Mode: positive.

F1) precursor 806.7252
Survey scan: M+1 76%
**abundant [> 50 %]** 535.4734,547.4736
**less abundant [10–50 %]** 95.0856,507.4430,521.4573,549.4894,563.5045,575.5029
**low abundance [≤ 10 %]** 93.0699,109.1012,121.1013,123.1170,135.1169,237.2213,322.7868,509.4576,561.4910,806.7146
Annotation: Level 3: TG 47:2 | C50H92O6 | [M+NH4]+. Eluted at 11.6 min. Collision energy 35.
Assigned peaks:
- 93.0699 C7H9+
- 95.0856 C7H11+
- 109.1012 C8H13+
- 121.1013 C9H13+
- 123.1170 C9H15+
- 135.1169 C10H15+
- 237.2213 C16H29O+
- 507.4430 C32H59O4+
- 509.4576 C32H61O4+
- 521.4573 C33H61O4+
- 535.4734 C34H63O4+
- 547.4736 C35H63O4+
- 549.4894 C35H65O4+
- 563.5045 C36H67O4+
- 575.5029 C37H67O4+
- 806.7146 C50H96NO6+ precursor

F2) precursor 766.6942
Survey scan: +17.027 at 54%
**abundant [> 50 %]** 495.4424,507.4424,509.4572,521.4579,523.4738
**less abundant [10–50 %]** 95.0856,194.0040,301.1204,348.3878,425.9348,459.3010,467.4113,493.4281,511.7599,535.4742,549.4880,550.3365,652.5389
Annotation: triacylglycerol; TG 44:1; C47H88O6; [M+NH4]+. Eluted at 11.3 min. Collision energy 35.
Assigned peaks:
- 95.0856 C7H11+
- 467.4113 C29H55O4+
- 495.4424 C31H59O4+
- 507.4424 C32H59O4+
- 509.4572 C32H61O4+
- 521.4579 C33H61O4+
- 523.4738 C33H63O4+
- 535.4742 C34H63O4+
- 549.4880 C35H65O4+

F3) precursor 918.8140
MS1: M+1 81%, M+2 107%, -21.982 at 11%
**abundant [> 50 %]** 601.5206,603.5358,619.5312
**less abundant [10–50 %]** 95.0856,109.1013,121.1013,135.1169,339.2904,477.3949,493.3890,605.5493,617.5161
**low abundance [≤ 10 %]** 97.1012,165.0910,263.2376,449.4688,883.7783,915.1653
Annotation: Likely formula C57H104O7 ([M+NH4]+, ion C57H108NO7+). Eluted at 11.5 min. Collision energy 35.
Assigned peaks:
- 95.0856 C7H11+
- 97.1012 C7H13+
- 109.1013 C8H13+
- 121.1013 C9H13+
- 135.1169 C10H15+
- 165.0910 C10H13O2+
- 263.2376 C18H31O+
- 339.2904 C21H39O3+
- 477.3949 C30H53O4+
- 493.3890 C30H53O5+
- 601.5206 C39H69O4+
- 603.5358 C39H71O4+
- 605.5493 C39H73O4+
- 617.5161 C39H69O5+
- 619.5312 C39H71O5+
- 883.7783 C57H103O6+ (loss of H2O + NH3)

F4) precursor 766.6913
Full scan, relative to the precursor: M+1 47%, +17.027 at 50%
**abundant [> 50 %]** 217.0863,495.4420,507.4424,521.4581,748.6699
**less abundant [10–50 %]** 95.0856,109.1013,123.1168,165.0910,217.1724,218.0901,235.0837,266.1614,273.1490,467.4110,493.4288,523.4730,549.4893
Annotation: Level 3: TG 44:1 | C47H88O6 | [M+NH4]+. Eluted at 11.4 min. Collision energy 35.
Assigned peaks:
- 95.0856 C7H11+
- 109.1013 C8H13+
- 123.1168 C9H15+
- 165.0910 C10H13O2+
- 217.0863 C13H13O3+
- 273.1490 C17H21O3+
- 467.4110 C29H55O4+
- 495.4420 C31H59O4+
- 507.4424 C32H59O4+
- 521.4581 C33H61O4+
- 523.4730 C33H63O4+
- 549.4893 C35H65O4+

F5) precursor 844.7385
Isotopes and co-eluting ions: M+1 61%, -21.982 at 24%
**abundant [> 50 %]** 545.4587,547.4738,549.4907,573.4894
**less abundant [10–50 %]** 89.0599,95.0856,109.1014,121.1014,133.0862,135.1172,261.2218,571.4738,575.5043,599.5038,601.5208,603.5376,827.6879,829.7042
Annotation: triacylglycerol; TG 50:4; C53H94O6; [M+NH4]+. Only the total of carbons and double bonds is known. Eluted at 11.7 min. Collision energy 35.
Assigned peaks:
- 95.0856 C7H11+
- 109.1014 C8H13+
- 121.1014 C9H13+
- 135.1172 C10H15+
- 261.2218 C18H29O+
- 545.4587 C35H61O4+
- 547.4738 C35H63O4+
- 571.4738 C37H63O4+
- 573.4894 C37H65O4+
- 575.5043 C37H67O4+
- 599.5038 C39H67O4+
- 601.5208 C39H69O4+
- 603.5376 C39H71O4+

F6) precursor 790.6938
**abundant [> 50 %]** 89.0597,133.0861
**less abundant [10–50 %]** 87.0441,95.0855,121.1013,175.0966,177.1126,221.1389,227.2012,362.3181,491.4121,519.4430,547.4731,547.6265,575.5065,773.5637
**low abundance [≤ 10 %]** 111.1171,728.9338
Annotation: Tentative composition C49H92NO6+. Eluted at 11.2 min. Collision energy 35.
Assigned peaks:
- 87.0441 C4H7O2+
- 95.0855 C7H11+
- 111.1171 C8H15+
- 121.1013 C9H13+
- 175.0966 C8H15O4+
- 227.2012 C14H27O2+
- 362.3181 C24H42O2+•
- 519.4430 C33H59O4+
- 547.4731 C35H63O4+

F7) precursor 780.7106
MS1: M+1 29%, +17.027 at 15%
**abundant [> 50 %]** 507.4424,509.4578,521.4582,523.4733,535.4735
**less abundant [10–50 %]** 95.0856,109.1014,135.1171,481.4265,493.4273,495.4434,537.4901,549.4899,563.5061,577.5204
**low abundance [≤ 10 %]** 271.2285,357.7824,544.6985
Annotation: Level 3: TG 45:1 | C48H90O6 | [M+NH4]+. Eluted at 11.7 min. Collision energy 35.
Assigned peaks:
- 95.0856 C7H11+
- 109.1014 C8H13+
- 135.1171 C10H15+
- 481.4265 C30H57O4+
- 493.4273 C31H57O4+
- 507.4424 C32H59O4+
- 509.4578 C32H61O4+
- 521.4582 C33H61O4+
- 523.4733 C33H63O4+
- 535.4735 C34H63O4+
- 537.4901 C34H65O4+
- 549.4899 C35H65O4+
- 563.5061 C36H67O4+
- 577.5204 C37H69O4+

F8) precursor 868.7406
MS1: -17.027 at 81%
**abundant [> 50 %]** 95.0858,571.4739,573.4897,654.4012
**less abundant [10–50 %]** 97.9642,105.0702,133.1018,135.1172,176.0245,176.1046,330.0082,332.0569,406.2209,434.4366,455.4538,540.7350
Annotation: The ion is C55H98NO6+. Eluted at 11.3 min. Collision energy 35.
Assigned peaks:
- 95.0858 C7H11+
- 105.0702 C8H9+
- 135.1172 C10H15+
- 434.4366 C29H56NO+
- 571.4739 C37H63O4+
- 573.4897 C37H65O4+

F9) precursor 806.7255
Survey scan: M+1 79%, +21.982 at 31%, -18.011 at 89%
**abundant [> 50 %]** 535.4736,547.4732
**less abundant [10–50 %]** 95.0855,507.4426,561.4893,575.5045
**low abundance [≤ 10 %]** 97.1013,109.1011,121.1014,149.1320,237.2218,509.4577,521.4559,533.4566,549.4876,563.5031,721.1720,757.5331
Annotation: Lipid: TG 47:2 (C50H92O6, [M+NH4]+). Eluted at 11.6 min. Collision energy 35.
Assigned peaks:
- 95.0855 C7H11+
- 97.1013 C7H13+
- 109.1011 C8H13+
- 121.1014 C9H13+
- 149.1320 C11H17+
- 237.2218 C16H29O+
- 507.4426 C32H59O4+
- 509.4577 C32H61O4+
- 521.4559 C33H61O4+
- 533.4566 C34H61O4+
- 535.4736 C34H63O4+
- 547.4732 C35H63O4+
- 549.4876 C35H65O4+
- 561.4893 C36H65O4+
- 563.5031 C36H67O4+
- 575.5045 C37H67O4+

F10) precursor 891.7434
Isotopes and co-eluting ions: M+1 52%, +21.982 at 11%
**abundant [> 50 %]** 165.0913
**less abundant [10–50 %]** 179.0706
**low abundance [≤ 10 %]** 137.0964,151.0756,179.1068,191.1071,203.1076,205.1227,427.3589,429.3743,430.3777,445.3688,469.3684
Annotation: The ion is C56H100NaO6+. This ion alone may not settle the call. Eluted at 11.6 min. Collision energy 35.
Assigned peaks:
- 165.0913 C10H13O2+
- 179.0706 C10H11O3+
- 427.3589 C29H47O2+
- 429.3743 C29H49O2+

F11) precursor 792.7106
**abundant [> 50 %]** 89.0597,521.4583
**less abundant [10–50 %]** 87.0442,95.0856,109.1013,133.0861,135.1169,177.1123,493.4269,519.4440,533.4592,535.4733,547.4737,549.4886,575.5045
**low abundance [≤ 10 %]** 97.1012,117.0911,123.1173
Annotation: Tentative composition C49H94NO6+. Eluted at 11.4 min. Collision energy 35.
Assigned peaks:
- 87.0442 C4H7O2+
- 95.0856 C7H11+
- 97.1012 C7H13+
- 109.1013 C8H13+
- 117.0911 C6H13O2+
- 123.1173 C9H15+
- 135.1169 C10H15+
- 493.4269 C31H57O4+
- 521.4583 C33H61O4+
- 535.4733 C34H63O4+
- 547.4737 C35H63O4+
- 549.4886 C35H65O4+
- 575.5045 C37H67O4+

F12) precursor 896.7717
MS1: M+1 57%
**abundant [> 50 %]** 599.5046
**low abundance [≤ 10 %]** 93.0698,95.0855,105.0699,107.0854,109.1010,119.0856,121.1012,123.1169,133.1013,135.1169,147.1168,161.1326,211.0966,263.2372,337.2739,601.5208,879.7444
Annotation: Level 3: TG 54:6 | C57H98O6 | [M+NH4]+. Eluted at 11.6 min. Collision energy 35.
Assigned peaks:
- 95.0855 C7H11+
- 109.1010 C8H13+
- 263.2372 C18H31O+
- 599.5046 C39H67O4+
- 879.7444 C57H99O6+ (loss of NH3)

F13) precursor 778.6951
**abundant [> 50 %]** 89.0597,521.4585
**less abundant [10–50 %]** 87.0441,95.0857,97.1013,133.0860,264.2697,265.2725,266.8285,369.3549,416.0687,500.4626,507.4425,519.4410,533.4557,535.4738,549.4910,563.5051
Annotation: Likely formula C48H88O6 ([M+NH4]+, ion C48H92NO6+). Eluted at 11.3 min. Collision energy 35.
Assigned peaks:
- 87.0441 C4H7O2+
- 95.0857 C7H11+
- 97.1013 C7H13+
- 264.2697 C18H34N+
- 507.4425 C32H59O4+
- 519.4410 C33H59O4+
- 521.4585 C33H61O4+
- 533.4557 C34H61O4+
- 535.4738 C34H63O4+
- 563.5051 C36H67O4+

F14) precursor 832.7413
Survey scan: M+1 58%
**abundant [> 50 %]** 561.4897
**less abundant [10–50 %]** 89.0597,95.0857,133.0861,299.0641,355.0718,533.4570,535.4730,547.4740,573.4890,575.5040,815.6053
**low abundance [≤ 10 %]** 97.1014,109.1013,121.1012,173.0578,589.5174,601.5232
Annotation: triacylglycerol; TG 49:3; C52H94O6; [M+NH4]+. Eluted at 11.7 min. Collision energy 35.
Assigned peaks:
- 95.0857 C7H11+
- 97.1014 C7H13+
- 109.1013 C8H13+
- 121.1012 C9H13+
- 533.4570 C34H61O4+
- 535.4730 C34H63O4+
- 547.4740 C35H63O4+
- 561.4897 C36H65O4+
- 573.4890 C37H65O4+
- 575.5040 C37H67O4+

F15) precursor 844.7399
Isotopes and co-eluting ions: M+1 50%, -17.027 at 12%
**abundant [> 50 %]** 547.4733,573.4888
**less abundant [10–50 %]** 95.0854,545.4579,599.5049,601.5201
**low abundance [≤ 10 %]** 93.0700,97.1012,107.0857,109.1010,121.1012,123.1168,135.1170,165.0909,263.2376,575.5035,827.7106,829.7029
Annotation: Level 3: TG 50:4 | C53H94O6 | [M+NH4]+. Eluted at 11.6 min. Collision energy 35.
Assigned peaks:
- 93.0700 C7H9+
- 95.0854 C7H11+
- 107.0857 C8H11+
- 109.1010 C8H13+
- 121.1012 C9H13+
- 123.1168 C9H15+
- 135.1170 C10H15+
- 165.0909 C10H13O2+
- 263.2376 C18H31O+
- 545.4579 C35H61O4+
- 547.4733 C35H63O4+
- 573.4888 C37H65O4+
- 575.5035 C37H67O4+
- 599.5049 C39H67O4+
- 601.5201 C39H69O4+
- 827.7106 C53H95O6+ (loss of NH3)

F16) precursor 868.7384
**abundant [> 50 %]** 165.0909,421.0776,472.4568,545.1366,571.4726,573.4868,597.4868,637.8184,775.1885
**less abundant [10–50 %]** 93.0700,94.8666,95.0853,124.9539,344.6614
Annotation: Level 3: TG 52:6 | C55H94O6 | [M+NH4]+. Eluted at 11.2 min. Collision energy 35.
Assigned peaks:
- 93.0700 C7H9+
- 95.0853 C7H11+
- 165.0909 C10H13O2+
- 571.4726 C37H63O4+
- 573.4868 C37H65O4+
- 597.4868 C39H65O4+

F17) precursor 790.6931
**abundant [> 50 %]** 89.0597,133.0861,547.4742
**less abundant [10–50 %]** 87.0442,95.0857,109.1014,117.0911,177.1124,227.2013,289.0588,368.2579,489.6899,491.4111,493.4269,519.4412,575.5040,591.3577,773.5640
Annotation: Tentative composition C49H92NO6+. Eluted at 11.1 min. Collision energy 35.
Assigned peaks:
- 87.0442 C4H7O2+
- 95.0857 C7H11+
- 109.1014 C8H13+
- 117.0911 C6H13O2+
- 227.2013 C14H27O2+
- 368.2579 C24H34NO2+
- 491.4111 C31H55O4+
- 493.4269 C31H57O4+
- 519.4412 C33H59O4+
- 547.4742 C35H63O4+
- 575.5040 C37H67O4+

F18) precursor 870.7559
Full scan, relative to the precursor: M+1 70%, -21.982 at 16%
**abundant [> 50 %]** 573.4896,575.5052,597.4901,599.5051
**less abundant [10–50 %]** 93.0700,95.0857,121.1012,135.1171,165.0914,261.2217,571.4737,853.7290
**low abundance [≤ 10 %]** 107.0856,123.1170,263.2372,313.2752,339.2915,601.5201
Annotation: Level 3: TG 52:5 | C55H96O6 | [M+NH4]+. Eluted at 11.7 min. Collision energy 35.
Assigned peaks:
- 93.0700 C7H9+
- 95.0857 C7H11+
- 107.0856 C8H11+
- 121.1012 C9H13+
- 123.1170 C9H15+
- 135.1171 C10H15+
- 165.0914 C10H13O2+
- 261.2217 C18H29O+
- 263.2372 C18H31O+
- 313.2752 C19H37O3+
- 571.4737 C37H63O4+
- 573.4896 C37H65O4+
- 575.5052 C37H67O4+
- 597.4901 C39H65O4+
- 599.5051 C39H67O4+
- 601.5201 C39H69O4+
- 853.7290 C55H97O6+ (loss of NH3)

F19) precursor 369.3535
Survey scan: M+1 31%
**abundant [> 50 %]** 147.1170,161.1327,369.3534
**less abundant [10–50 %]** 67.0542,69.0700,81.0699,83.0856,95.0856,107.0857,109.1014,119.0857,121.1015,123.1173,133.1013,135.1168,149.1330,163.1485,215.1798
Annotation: The ion is C27H45+. Eluted at 11.6 min. Collision energy 35.
Assigned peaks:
- 67.0542 C5H7+
- 69.0700 C5H9+
- 81.0699 C6H9+
- 83.0856 C6H11+
- 95.0856 C7H11+
- 107.0857 C8H11+
- 109.1014 C8H13+
- 119.0857 C9H11+
- 121.1015 C9H13+
- 123.1173 C9H15+
- 135.1168 C10H15+
- 147.1170 C11H15+
- 149.1330 C11H17+
- 161.1327 C12H17+
- 163.1485 C12H19+
- 215.1798 C16H23+
- 369.3534 C27H45+ precursor

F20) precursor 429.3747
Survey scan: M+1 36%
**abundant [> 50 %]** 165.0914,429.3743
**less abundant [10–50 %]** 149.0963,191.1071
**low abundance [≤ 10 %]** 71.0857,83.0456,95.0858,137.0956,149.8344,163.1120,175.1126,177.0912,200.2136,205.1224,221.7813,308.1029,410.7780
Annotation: The ion is C29H49O2+. Class: Prenol lipids. Eluted at 11.3 min. Collision energy 35.
Possible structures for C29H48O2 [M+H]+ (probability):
- Cc1c(C)c2c(c(C)c1O)CCC(C)(C=CCC(C)CCCC(C)CCCC(C)C)O2 26%
- something else 74%
Assigned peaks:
- 71.0857 C5H11+
- 95.0858 C7H11+
- 137.0956 C9H13O+
- 149.0963 C10H13O+
- 163.1120 C11H15O+
- 165.0914 C10H13O2+
- 175.1126 C12H15O+
- 177.0912 C11H13O2+
- 191.1071 C12H15O2+
- 205.1224 C13H17O2+
- 429.3743 C29H49O2+ precursor

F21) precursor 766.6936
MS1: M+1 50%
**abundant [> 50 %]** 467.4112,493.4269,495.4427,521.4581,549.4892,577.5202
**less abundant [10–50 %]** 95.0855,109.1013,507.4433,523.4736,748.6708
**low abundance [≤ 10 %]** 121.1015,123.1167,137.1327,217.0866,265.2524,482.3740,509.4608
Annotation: Level 3: TG 44:1 | C47H88O6 | [M+NH4]+. Eluted at 11.4 min. Collision energy 35.
Assigned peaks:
- 95.0855 C7H11+
- 109.1013 C8H13+
- 121.1015 C9H13+
- 123.1167 C9H15+
- 137.1327 C10H17+
- 217.0866 C13H13O3+
- 265.2524 C18H33O+
- 467.4112 C29H55O4+
- 493.4269 C31H57O4+
- 495.4427 C31H59O4+
- 521.4581 C33H61O4+
- 523.4736 C33H63O4+
- 549.4892 C35H65O4+
- 577.5202 C37H69O4+

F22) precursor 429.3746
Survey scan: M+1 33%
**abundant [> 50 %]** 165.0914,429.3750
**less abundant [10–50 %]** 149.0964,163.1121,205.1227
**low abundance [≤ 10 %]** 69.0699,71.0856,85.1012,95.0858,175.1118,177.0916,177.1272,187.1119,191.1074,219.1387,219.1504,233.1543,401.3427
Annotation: The ion is C29H49O2+. Class: Prenol lipids. Eluted at 11.2 min. Collision energy 35.
Possible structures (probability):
- Cc1c(C)c2c(c(C)c1O)C=CC(C)(CCCC(C)CCCC(C)CCCC(C)C)O2 as [M+H]+ 12%
- Tocopherylquinone, CC1=C(C)C(=O)C(CCC(C)(O)CCCC(C)CCCC(C)CCCC(C)C)=C(C)C1=O as [M+H-H2O]+ 9%
- Cc1c(C)c2c(c(C)c1O)CCC(C)(CCCC(C)CCCC(C)CCCC(C)(C)O)O2 as [M+H-H2O]+ 4%
- 13-hydroxy-alpha-tocopherol, Cc1c(C)c2c(c(C)c1O)CCC(C)(CCCC(C)CCCC(C)CCCC(C)CO)O2 as [M+H-H2O]+ 3%
- something else 72%
Assigned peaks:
- 71.0856 C5H11+
- 85.1012 C6H13+
- 149.0964 C10H13O+
- 163.1121 C11H15O+
- 165.0914 C10H13O2+
- 177.0916 C11H13O2+
- 187.1119 C13H15O+
- 191.1074 C12H15O2+
- 205.1227 C13H17O2+
- 219.1387 C14H19O2+
- 233.1543 C15H21O2+
- 401.3427 C27H45O2+ (loss of C2H4)
- 429.3750 C29H49O2+ precursor

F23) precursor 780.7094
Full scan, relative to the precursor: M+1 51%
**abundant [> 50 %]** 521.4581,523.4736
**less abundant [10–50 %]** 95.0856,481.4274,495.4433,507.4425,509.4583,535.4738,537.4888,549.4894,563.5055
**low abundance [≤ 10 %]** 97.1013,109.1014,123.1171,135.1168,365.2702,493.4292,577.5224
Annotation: Lipid: TG 45:1 (C48H90O6, [M+NH4]+). Eluted at 11.6 min. Collision energy 35.
Assigned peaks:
- 95.0856 C7H11+
- 97.1013 C7H13+
- 109.1014 C8H13+
- 123.1171 C9H15+
- 135.1168 C10H15+
- 365.2702 C22H37O4+
- 481.4274 C30H57O4+
- 507.4425 C32H59O4+
- 509.4583 C32H61O4+
- 521.4581 C33H61O4+
- 523.4736 C33H63O4+
- 535.4738 C34H63O4+
- 537.4888 C34H65O4+
- 549.4894 C35H65O4+
- 563.5055 C36H67O4+

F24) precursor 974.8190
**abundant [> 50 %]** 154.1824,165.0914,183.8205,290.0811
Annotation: The ion is C63H108NO6+. Eluted at 11.7 min. Collision energy 35.
Assigned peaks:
- 165.0914 C10H13O2+
- 290.0811 C18H12NO3+

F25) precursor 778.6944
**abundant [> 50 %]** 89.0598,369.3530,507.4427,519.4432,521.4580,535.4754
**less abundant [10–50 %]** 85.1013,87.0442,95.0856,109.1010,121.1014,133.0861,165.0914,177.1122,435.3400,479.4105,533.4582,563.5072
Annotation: Likely formula C48H88O6 ([M+NH4]+, ion C48H92NO6+). Eluted at 11.3 min. Collision energy 35.
Assigned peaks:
- 85.1013 C6H13+
- 87.0442 C4H7O2+
- 95.0856 C7H11+
- 109.1010 C8H13+
- 121.1014 C9H13+
- 165.0914 C10H13O2+
- 369.3530 C27H45+
- 479.4105 C30H55O4+
- 507.4427 C32H59O4+
- 519.4432 C33H59O4+
- 521.4580 C33H61O4+
- 533.4582 C34H61O4+

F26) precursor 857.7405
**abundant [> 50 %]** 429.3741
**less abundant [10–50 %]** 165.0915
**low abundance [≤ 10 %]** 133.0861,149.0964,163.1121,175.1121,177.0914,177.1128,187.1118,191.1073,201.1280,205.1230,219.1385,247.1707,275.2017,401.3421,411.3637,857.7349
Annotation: The ion is C58H97O4+. This ion alone may not settle the call. Eluted at 11.2 min. Collision energy 35.
Assigned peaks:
- 163.1121 C11H15O+
- 165.0915 C10H13O2+
- 191.1073 C12H15O2+
- 205.1230 C13H17O2+
- 429.3741 C29H49O2+
- 857.7349 C58H97O4+ precursor

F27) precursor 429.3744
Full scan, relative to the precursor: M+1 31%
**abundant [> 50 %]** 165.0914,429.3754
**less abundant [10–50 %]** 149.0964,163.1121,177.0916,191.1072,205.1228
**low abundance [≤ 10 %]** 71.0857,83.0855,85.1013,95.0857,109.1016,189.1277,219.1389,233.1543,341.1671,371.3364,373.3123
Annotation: The ion is C29H49O2+. Eluted at 11.2 min. Collision energy 35.
Assigned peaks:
- 71.0857 C5H11+
- 85.1013 C6H13+
- 95.0857 C7H11+
- 109.1016 C8H13+
- 149.0964 C10H13O+
- 163.1121 C11H15O+
- 165.0914 C10H13O2+
- 177.0916 C11H13O2+
- 191.1072 C12H15O2+
- 205.1228 C13H17O2+
- 219.1389 C14H19O2+
- 233.1543 C15H21O2+
- 429.3754 C29H49O2+ precursor

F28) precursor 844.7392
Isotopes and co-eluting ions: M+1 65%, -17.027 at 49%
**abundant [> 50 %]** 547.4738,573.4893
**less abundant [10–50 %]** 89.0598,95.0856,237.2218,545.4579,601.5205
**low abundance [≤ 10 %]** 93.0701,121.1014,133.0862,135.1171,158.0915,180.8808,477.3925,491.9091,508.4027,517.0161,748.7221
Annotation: Lipid: TG 50:4 (C53H94O6, [M+NH4]+). Eluted at 11.5 min. Collision energy 35.
Assigned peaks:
- 95.0856 C7H11+
- 121.1014 C9H13+
- 135.1171 C10H15+
- 237.2218 C16H29O+
- 545.4579 C35H61O4+
- 547.4738 C35H63O4+
- 573.4893 C37H65O4+
- 601.5205 C39H69O4+

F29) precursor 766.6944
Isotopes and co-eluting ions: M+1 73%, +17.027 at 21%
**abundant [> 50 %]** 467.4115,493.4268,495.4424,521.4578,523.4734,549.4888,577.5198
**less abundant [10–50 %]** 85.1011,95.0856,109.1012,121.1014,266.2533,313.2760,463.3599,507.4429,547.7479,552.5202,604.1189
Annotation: [M+NH4]+ of TG 44:1, C47H88O6 (rule-based lipid annotation). Eluted at 11.5 min. Collision energy 35.
Assigned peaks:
- 85.1011 C6H13+
- 95.0856 C7H11+
- 109.1012 C8H13+
- 121.1014 C9H13+
- 313.2760 C22H35N+•
- 467.4115 C29H55O4+
- 493.4268 C31H57O4+
- 495.4424 C31H59O4+
- 507.4429 C32H59O4+
- 521.4578 C33H61O4+
- 523.4734 C33H63O4+
- 549.4888 C35H65O4+
- 577.5198 C37H69O4+

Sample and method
Organism or sample type: Homo sapiens
Acquired on: Obitrap ID-X Tribrid
Sample metadata: material: tibial bone; method: reversed-phase C18, positive ESI, lipidomics; time: 219 days post-mortem; decomposition stage: Skeletonised; clinical group: deceased body donor
Project: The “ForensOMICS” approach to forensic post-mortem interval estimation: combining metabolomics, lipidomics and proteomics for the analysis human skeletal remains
